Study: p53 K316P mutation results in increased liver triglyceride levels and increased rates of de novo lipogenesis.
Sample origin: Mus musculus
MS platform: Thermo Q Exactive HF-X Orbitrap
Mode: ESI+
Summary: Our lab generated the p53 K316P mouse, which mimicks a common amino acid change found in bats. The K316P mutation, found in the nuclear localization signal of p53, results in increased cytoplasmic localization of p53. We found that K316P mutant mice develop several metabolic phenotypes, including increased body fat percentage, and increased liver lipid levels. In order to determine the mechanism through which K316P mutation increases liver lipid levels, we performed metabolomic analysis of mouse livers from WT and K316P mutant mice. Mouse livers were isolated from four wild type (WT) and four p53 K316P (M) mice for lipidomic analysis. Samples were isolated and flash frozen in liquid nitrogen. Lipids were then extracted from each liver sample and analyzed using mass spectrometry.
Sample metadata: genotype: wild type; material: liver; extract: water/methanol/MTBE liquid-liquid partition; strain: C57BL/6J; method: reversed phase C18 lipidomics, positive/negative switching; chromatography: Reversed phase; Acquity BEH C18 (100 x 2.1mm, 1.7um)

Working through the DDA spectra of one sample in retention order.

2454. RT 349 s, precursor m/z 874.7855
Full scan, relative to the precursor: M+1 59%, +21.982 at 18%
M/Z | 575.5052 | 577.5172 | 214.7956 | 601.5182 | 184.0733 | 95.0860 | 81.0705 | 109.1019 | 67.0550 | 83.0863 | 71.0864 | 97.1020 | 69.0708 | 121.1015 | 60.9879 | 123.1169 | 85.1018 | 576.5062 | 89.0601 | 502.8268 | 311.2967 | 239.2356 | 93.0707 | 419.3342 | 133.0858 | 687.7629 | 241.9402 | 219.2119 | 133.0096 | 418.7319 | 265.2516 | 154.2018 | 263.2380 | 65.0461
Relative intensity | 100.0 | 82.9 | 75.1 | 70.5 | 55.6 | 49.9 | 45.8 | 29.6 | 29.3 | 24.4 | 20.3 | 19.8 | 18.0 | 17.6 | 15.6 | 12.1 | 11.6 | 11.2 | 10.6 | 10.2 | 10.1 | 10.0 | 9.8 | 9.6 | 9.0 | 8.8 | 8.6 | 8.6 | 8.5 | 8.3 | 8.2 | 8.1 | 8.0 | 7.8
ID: Lipid: TG 52:3 (C55H100O6, [M+NH4]+). Only the total of carbons and double bonds is known.
Peaks:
  m/z 67.0550 C5H7+
  m/z 69.0708 C5H9+
  m/z 71.0864 C5H11+
  m/z 81.0705 C6H9+
  m/z 83.0863 C6H11+
  m/z 85.1018 C6H13+
  m/z 93.0707 C7H9+
  m/z 95.0860 C7H11+
  m/z 97.1020 C7H13+
  m/z 109.1019 C8H13+
  m/z 121.1015 C9H13+
  m/z 123.1169 C9H15+
  m/z 219.2119 C16H27+
  m/z 263.2380 C18H31O+
  m/z 311.2967 C20H39O2+
  m/z 419.3342 C30H43O+
  m/z 575.5052 C37H67O4+

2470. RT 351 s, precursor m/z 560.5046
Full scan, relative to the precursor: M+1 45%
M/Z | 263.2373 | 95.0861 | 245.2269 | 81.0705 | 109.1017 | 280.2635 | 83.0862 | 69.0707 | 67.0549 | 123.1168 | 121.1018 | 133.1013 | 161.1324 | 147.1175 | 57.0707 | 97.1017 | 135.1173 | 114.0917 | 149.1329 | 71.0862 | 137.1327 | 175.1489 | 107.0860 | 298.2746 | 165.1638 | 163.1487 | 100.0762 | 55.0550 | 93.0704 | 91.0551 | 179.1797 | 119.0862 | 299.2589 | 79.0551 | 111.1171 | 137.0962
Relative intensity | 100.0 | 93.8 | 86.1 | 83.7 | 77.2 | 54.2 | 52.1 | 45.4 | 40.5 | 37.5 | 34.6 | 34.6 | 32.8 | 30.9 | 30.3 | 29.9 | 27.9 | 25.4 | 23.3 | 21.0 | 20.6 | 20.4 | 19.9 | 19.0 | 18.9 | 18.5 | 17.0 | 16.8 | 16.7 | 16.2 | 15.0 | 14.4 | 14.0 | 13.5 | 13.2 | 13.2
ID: Composition C36H66NO3+; not identified further. Estimated probability 0.94.
Peaks:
  m/z 55.0550 C4H7+
  m/z 57.0707 C4H9+
  m/z 67.0549 C5H7+
  m/z 69.0707 C5H9+
  m/z 71.0862 C5H11+
  m/z 79.0551 C6H7+
  m/z 81.0705 C6H9+
  m/z 83.0862 C6H11+
  m/z 91.0551 C7H7+
  m/z 93.0704 C7H9+
  m/z 95.0861 C7H11+
  m/z 97.1017 C7H13+
  m/z 100.0762 C5H10NO+
  m/z 107.0860 C8H11+
  m/z 109.1017 C8H13+
  m/z 111.1171 C8H15+
  m/z 114.0917 C6H12NO+
  m/z 119.0862 C9H11+
  m/z 121.1018 C9H13+
  m/z 123.1168 C9H15+
  m/z 133.1013 C10H13+
  m/z 135.1173 C10H15+
  m/z 137.0962 C9H13O+
  m/z 137.1327 C10H17+
  m/z 147.1175 C11H15+
  m/z 149.1329 C11H17+
  m/z 161.1324 C12H17+
  m/z 163.1487 C12H19+
  m/z 165.1638 C12H21+
  m/z 175.1489 C13H19+
  m/z 179.1797 C13H23+
  m/z 245.2269 C18H29+
  m/z 263.2373 C18H31O+
  m/z 280.2635 C18H34NO+
  m/z 298.2746 C18H36NO2+
  m/z 299.2589 C18H35O3+

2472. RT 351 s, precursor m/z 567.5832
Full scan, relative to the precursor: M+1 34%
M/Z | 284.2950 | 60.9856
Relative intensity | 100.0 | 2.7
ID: Composition C36H75N2O2+; not identified further. Estimated probability 0.98.
Peaks:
  m/z 284.2950 C18H38NO+

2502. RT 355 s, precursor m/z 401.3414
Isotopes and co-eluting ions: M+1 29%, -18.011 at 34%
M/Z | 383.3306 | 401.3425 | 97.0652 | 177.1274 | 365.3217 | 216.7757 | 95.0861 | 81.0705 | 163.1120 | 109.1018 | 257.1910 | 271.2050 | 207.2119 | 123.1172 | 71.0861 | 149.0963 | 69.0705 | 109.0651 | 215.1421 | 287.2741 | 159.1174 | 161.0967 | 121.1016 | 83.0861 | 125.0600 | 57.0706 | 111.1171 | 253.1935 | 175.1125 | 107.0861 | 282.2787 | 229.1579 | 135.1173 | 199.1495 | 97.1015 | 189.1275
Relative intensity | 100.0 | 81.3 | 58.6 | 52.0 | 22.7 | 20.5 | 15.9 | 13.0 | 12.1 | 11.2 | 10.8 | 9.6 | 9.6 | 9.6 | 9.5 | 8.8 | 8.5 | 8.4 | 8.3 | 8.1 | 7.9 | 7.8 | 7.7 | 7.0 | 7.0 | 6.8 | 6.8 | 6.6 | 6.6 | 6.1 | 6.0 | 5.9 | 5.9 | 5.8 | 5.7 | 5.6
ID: Tentative: 7-alpha-hydroxy-4-cholesten-3-one (C27H44O2, [M+H]+), CC(C)CCCC(C)C1CCC2C3C(O)CC4=CC(=O)CCC4(C)C3CCC12C, or a close isomer. The spectrum does not separate it from 7alpha-Hydroxy-4-cholesten-3-one (CC(C)CCCC(C)C1CCC2C3C(O)C=C4CC(=O)CCC4(C)C3CCC12C).
Peaks:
  m/z 71.0861 C5H11+
  m/z 81.0705 C6H9+
  m/z 83.0861 C6H11+
  m/z 95.0861 C7H11+
  m/z 97.0652 C6H9O+
  m/z 107.0861 C8H11+
  m/z 109.1018 C8H13+
  m/z 111.1171 C8H15+
  m/z 123.1172 C9H15+
  m/z 125.0600 C7H9O2+
  m/z 135.1173 C10H15+
  m/z 149.0963 C10H13O+
  m/z 163.1120 C11H15O+
  m/z 175.1125 C12H15O+
  m/z 177.1274 C12H17O+
  m/z 189.1275 C13H17O+
  m/z 207.2119 C15H27+
  m/z 257.1910 C18H25O+
  m/z 287.2741 C21H35+
  m/z 365.3217 C27H41+
  m/z 383.3306 C27H43O+
  m/z 401.3425 C27H45O2+ (precursor)

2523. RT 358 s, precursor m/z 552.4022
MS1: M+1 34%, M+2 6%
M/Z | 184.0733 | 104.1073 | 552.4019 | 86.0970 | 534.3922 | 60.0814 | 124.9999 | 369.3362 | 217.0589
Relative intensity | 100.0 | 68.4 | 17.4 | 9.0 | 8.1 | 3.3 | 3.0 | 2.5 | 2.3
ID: Fragments are those of a lysophosphatidylcholine. Mass fits LPC 20:0, C28H58NO7P, as [M+H]+. Branching and the place of the chain on the backbone are not determined.
Peaks:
  m/z 86.0970 C5H12N+
  m/z 104.1073 C5H14NO+
  m/z 184.0733 C5H15NO4P+
  m/z 534.3922 C28H57NO6P+
  m/z 552.4019 C28H59NO7P+ (precursor)

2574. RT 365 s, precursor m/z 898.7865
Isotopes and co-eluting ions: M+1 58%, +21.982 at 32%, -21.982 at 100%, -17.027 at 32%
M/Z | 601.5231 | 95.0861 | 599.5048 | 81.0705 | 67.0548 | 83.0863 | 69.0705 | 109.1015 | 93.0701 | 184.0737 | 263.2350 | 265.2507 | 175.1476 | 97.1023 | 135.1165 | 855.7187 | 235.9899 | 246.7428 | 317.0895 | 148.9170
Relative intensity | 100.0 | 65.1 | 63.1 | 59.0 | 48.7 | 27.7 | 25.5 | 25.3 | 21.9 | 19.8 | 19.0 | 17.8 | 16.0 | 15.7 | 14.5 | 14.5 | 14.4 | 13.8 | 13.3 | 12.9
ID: Lipid: TG 54:5 (C57H100O6, [M+NH4]+). Sum composition; the individual chains are not resolved.
Peaks:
  m/z 67.0548 C5H7+
  m/z 69.0705 C5H9+
  m/z 81.0705 C6H9+
  m/z 83.0863 C6H11+
  m/z 93.0701 C7H9+
  m/z 95.0861 C7H11+
  m/z 97.1023 C7H13+
  m/z 109.1015 C8H13+
  m/z 135.1165 C10H15+
  m/z 599.5048 C39H67O4+
  m/z 601.5231 C39H69O4+

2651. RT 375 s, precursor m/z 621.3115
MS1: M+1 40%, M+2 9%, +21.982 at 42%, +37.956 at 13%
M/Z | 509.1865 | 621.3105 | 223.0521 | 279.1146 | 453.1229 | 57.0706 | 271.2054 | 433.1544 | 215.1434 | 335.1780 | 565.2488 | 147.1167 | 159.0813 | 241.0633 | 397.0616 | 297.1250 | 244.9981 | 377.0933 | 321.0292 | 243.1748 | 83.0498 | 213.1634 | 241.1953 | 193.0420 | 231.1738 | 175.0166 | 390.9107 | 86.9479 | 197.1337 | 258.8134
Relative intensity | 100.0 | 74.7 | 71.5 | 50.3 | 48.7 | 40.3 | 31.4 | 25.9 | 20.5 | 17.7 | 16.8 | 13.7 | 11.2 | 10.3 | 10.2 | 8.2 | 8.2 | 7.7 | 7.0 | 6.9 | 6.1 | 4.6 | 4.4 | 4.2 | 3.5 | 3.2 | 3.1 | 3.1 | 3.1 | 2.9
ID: C33H51O7P2+; most likely C33H50O7P2 as [M+H]+. No structure assigned. Likely class: Benzene and substituted derivatives. Estimated probability 0.95.
Chance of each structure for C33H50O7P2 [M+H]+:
  CC(C)(C)c1ccc(OP2OCC3(CO2)COP(=O)(Oc2ccc(C(C)(C)C)cc2C(C)(C)C)OC3)c(C(C)(C)C)c1: 0.30
  CC(C)(C)c1ccc(OP2(=O)OCC3(CO2)COP(=O)(c2ccc(C(C)(C)C)cc2C(C)(C)C)OC3)c(C(C)(C)C)c1 (in silico): 0.04
  none of these: 0.66
Peaks:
  m/z 57.0706 C4H9+
  m/z 83.0498 C5H7O+
  m/z 147.1167 C11H15+
  m/z 159.0813 C11H11O+
  m/z 215.1434 C15H19O+
  m/z 223.0521 C11H12O3P+
  m/z 241.0633 C11H14O4P+
  m/z 241.1953 C18H25+
  m/z 243.1748 C17H23O+
  m/z 244.9981 C5H11O7P2+
  m/z 271.2054 C19H27O+
  m/z 279.1146 C15H20O3P+
  m/z 297.1250 C15H22O4P+
  m/z 321.0292 C11H15O7P2+
  m/z 335.1780 C19H28O3P+
  m/z 377.0933 C15H23O7P2+
  m/z 397.0616 C17H19O7P2+
  m/z 433.1544 C19H31O7P2+
  m/z 453.1229 C21H27O7P2+
  m/z 509.1865 C25H35O7P2+
  m/z 565.2488 C29H43O7P2+
  m/z 621.3105 C33H51O7P2+ (precursor)

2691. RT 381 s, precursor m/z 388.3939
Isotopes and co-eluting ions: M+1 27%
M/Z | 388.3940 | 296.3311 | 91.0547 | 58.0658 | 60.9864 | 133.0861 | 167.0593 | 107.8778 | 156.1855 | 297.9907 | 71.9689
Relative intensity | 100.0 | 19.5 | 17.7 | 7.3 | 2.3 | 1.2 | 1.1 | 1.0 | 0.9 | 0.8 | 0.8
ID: N-Benzyldimethylstearyl ammonium, CCCCCCCCCCCCCCCCCC[N+](C)(C)Cc1ccccc1 or a close isomer (C27H50N, [M]+). Likely class: Benzene and substituted derivatives. Estimated probability 0.95.
Chance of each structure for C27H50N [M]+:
  N-Benzyldimethylstearyl ammonium, CCCCCCCCCCCCCCCCCC[N+](C)(C)Cc1ccccc1: 0.95
  none of these: 0.05
Peaks:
  m/z 58.0658 C3H8N+
  m/z 91.0547 C7H7+
  m/z 296.3311 C20H42N+
  m/z 388.3940 C27H50N+ (precursor)

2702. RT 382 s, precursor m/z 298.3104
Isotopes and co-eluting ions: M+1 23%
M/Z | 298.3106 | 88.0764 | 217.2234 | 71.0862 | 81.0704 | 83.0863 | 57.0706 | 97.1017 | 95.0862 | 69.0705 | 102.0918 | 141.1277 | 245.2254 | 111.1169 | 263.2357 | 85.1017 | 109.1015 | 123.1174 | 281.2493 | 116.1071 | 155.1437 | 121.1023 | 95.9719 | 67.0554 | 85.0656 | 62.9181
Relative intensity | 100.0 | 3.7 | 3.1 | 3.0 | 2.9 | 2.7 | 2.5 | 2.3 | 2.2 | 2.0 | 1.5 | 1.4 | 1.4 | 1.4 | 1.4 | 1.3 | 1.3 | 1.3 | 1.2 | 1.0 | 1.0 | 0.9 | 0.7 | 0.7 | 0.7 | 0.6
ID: Composition C19H40NO+; not identified further. Estimated probability 1.00.
Peaks:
  m/z 57.0706 C4H9+
  m/z 67.0554 C5H7+
  m/z 69.0705 C5H9+
  m/z 71.0862 C5H11+
  m/z 81.0704 C6H9+
  m/z 83.0863 C6H11+
  m/z 85.0656 C5H9O+
  m/z 85.1017 C6H13+
  m/z 95.0862 C7H11+
  m/z 97.1017 C7H13+
  m/z 109.1015 C8H13+
  m/z 111.1169 C8H15+
  m/z 121.1023 C9H13+
  m/z 123.1174 C9H15+
  m/z 141.1277 C9H17O+
  m/z 155.1437 C10H19O+
  m/z 298.3106 C19H40NO+ (precursor)

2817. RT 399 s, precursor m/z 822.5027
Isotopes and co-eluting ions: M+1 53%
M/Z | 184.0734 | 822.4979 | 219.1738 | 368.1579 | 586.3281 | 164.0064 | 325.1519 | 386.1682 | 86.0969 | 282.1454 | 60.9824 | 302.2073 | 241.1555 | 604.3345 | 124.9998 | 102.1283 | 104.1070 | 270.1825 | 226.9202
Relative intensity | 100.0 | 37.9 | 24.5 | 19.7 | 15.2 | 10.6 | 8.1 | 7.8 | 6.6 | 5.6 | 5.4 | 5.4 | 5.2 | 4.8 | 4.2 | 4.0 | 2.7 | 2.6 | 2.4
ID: phosphatidylcholine; PC 40:12; C48H72NO8P; [M+H]+.
Peaks:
  m/z 86.0969 C5H12N+
  m/z 124.9998 C2H6O4P+
  m/z 184.0734 C5H15NO4P+

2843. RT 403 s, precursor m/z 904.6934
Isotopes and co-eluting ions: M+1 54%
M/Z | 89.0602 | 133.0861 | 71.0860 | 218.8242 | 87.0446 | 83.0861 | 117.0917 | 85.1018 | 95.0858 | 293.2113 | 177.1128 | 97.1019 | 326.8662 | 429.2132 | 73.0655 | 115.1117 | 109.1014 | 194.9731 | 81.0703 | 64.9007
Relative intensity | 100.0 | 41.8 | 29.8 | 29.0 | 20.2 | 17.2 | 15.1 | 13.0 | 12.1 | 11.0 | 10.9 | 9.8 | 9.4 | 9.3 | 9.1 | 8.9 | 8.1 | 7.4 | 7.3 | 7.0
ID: C46H98NO15+; most likely C46H94O15 as [M+NH4]+. No structure assigned. Likely class: Organooxygen compounds. Estimated probability 0.91.
Chance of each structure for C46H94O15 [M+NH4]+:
  CCCCCCCCCCCCCCCCCCOCCOCCOCCOCCOCCOCCOCCOCCOCCOCCOCCOCCOCCOCCO: 0.49
  none of these: 0.51
Peaks:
  m/z 71.0860 C5H11+
  m/z 73.0655 C4H9O+
  m/z 81.0703 C6H9+
  m/z 83.0861 C6H11+
  m/z 85.1018 C6H13+
  m/z 87.0446 C4H7O2+
  m/z 89.0602 C4H9O2+
  m/z 95.0858 C7H11+
  m/z 97.1019 C7H13+
  m/z 109.1014 C8H13+
  m/z 115.1117 C7H15O+
  m/z 117.0917 C6H13O2+
  m/z 133.0861 C6H13O3+
  m/z 177.1128 C8H17O4+
  m/z 293.2113 C18H29O3+
  m/z 429.2132 C21H33O9+

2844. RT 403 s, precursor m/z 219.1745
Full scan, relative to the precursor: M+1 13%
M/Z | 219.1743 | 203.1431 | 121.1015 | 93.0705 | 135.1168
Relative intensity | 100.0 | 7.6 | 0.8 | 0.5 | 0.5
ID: Composition C15H23O+; not identified further. Estimated probability 1.00.
Chance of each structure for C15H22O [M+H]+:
  1-(3-methylbuta-1,3-dien-2-yloxy)adamantane, C=C(C)C(=C)OC12CC3CC(CC(C3)C1)C2: 0.12
  2-[1-methyl-2,4-bis(prop-1-en-2-yl)cyclohexyl]ethenone, C=C(C)C1CCC(C)(C=C=O)C(C(=C)C)C1: 0.08
  Tumerone, CC(C)=CC(=O)CC(C)C1=CC=C(C)CC1: 0.04
  none of these: 0.76
Peaks:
  m/z 93.0705 C7H9+
  m/z 121.1015 C9H13+
  m/z 135.1168 C10H15+
  m/z 203.1431 C14H19O+
  m/z 219.1743 C15H23O+ (precursor)

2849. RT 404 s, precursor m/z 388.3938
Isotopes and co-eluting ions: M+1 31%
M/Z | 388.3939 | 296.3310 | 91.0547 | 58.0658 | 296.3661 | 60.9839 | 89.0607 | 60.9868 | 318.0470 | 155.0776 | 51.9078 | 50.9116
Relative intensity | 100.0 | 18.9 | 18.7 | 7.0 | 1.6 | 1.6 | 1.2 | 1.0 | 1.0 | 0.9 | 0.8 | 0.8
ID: N-Benzyldimethylstearyl ammonium, CCCCCCCCCCCCCCCCCC[N+](C)(C)Cc1ccccc1 or a close isomer (C27H50N, [M]+). Likely class: Benzene and substituted derivatives. Estimated probability 0.95.
Chance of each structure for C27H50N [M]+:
  N-Benzyldimethylstearyl ammonium, CCCCCCCCCCCCCCCCCC[N+](C)(C)Cc1ccccc1: 0.95
  none of these: 0.05
Peaks:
  m/z 58.0658 C3H8N+
  m/z 91.0547 C7H7+
  m/z 296.3310 C20H42N+
  m/z 388.3939 C27H50N+ (precursor)

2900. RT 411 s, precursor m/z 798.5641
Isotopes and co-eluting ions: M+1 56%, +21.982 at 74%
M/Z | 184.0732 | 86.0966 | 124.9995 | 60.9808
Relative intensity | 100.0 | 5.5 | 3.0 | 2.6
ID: [M+H]+ of PC 36:4;O, C44H80NO9P. Estimated probability 0.98.
Peaks:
  m/z 86.0966 C5H12N+
  m/z 184.0732 C5H15NO4P+

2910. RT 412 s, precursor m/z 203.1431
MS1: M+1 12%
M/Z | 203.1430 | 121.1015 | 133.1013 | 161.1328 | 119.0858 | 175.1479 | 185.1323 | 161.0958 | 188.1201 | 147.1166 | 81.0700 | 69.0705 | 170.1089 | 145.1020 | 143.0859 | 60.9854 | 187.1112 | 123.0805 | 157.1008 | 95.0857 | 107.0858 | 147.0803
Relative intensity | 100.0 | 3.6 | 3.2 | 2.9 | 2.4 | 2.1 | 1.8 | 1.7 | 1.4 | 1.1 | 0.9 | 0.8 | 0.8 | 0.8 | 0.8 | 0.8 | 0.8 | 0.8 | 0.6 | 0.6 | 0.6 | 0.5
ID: Composition C14H19O+; not identified further. Estimated probability 0.99.
Peaks:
  m/z 69.0705 C5H9+
  m/z 81.0700 C6H9+
  m/z 95.0857 C7H11+
  m/z 107.0858 C8H11+
  m/z 119.0858 C9H11+
  m/z 121.1015 C9H13+
  m/z 123.0805 C8H11O+
  m/z 133.1013 C10H13+
  m/z 143.0859 C11H11+
  m/z 145.1020 C11H13+
  m/z 147.0803 C10H11O+
  m/z 147.1166 C11H15+
  m/z 157.1008 C12H13+
  m/z 161.0958 C11H13O+
  m/z 161.1328 C12H17+
  m/z 170.1089 C13H14+•
  m/z 175.1479 C13H19+
  m/z 185.1323 C14H17+
  m/z 188.1201 C13H16O+•
  m/z 203.1430 C14H19O+ (precursor)

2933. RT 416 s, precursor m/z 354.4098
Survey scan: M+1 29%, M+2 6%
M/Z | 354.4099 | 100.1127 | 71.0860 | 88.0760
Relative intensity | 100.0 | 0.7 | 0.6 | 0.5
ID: Composition C24H52N+; not identified further. Likely class: Organonitrogen compounds. Estimated probability 0.92.
Peaks:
  m/z 71.0860 C5H11+
  m/z 100.1127 C6H14N+
  m/z 354.4099 C24H52N+ (precursor)

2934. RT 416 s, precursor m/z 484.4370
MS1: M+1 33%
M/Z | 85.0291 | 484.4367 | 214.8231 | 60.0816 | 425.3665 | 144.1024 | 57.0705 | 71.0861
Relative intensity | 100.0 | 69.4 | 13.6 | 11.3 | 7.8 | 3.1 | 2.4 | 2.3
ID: CAR 22:0, C29H57NO4, [M+H]+; acylcarnitine by its class-specific fragments. Branching and the place of the chain on the backbone are not determined.
Peaks:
  m/z 60.0816 C3H10N+
  m/z 85.0291 C4H5O2+
  m/z 484.4367 C29H58NO4+ (precursor)

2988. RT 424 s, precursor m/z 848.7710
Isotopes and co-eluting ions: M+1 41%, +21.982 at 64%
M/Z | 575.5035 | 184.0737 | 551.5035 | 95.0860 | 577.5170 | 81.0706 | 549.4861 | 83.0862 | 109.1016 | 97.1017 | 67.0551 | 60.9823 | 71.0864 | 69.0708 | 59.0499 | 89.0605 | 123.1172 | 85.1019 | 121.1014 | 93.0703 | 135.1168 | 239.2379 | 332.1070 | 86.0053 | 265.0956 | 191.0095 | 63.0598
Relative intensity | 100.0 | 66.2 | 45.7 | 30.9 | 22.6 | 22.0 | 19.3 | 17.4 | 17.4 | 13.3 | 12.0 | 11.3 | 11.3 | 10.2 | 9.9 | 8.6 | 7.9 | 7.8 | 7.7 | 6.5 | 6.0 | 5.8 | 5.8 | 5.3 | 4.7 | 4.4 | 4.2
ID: triacylglycerol; TG 50:2; C53H98O6; [M+NH4]+. Only the total of carbons and double bonds is known.
Peaks:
  m/z 59.0499 C3H7O+
  m/z 67.0551 C5H7+
  m/z 69.0708 C5H9+
  m/z 71.0864 C5H11+
  m/z 81.0706 C6H9+
  m/z 83.0862 C6H11+
  m/z 85.1019 C6H13+
  m/z 93.0703 C7H9+
  m/z 95.0860 C7H11+
  m/z 97.1017 C7H13+
  m/z 109.1016 C8H13+
  m/z 121.1014 C9H13+
  m/z 123.1172 C9H15+
  m/z 135.1168 C10H15+
  m/z 239.2379 C16H31O+
  m/z 551.5035 C35H67O4+
  m/z 575.5035 C37H67O4+
